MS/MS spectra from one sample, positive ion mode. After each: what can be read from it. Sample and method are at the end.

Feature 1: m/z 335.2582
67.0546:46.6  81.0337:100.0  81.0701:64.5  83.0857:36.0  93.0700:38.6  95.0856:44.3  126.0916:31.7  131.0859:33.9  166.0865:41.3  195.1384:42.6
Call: Composition C21H35O3+; not identified further. Estimated probability 0.99. It comes off at 217 s.
Peak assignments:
67.0546 = C5H7+
81.0337 = C5H5O+
81.0701 = C6H9+
83.0857 = C6H11+
93.0700 = C7H9+
95.0856 = C7H11+
131.0859 = C10H11+
195.1384 = C12H19O2+

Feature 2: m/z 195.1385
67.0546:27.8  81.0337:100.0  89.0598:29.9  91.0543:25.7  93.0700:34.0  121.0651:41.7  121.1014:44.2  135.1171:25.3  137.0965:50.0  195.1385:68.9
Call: Composition C12H19O2+; not identified further. Estimated probability 1.00. May be an in-source fragment of scan 1. It comes off at 217 s.
Peak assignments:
67.0546 = C5H7+
81.0337 = C5H5O+
91.0543 = C7H7+
93.0700 = C7H9+
121.0651 = C8H9O+
121.1014 = C9H13+
135.1171 = C10H15+
137.0965 = C9H13O+
195.1385 = C12H19O2+ precursor

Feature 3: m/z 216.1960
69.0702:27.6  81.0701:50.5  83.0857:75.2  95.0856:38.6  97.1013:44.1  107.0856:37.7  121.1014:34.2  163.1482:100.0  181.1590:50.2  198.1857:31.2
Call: Composition C12H26NO2+; not identified further. Estimated probability 1.00. It comes off at 218 s.
Peak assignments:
69.0702 = C5H9+
81.0701 = C6H9+
83.0857 = C6H11+
95.0856 = C7H11+
97.1013 = C7H13+
107.0856 = C8H11+
121.1014 = C9H13+
163.1482 = C12H19+
181.1590 = C12H21O+
198.1857 = C12H24NO+
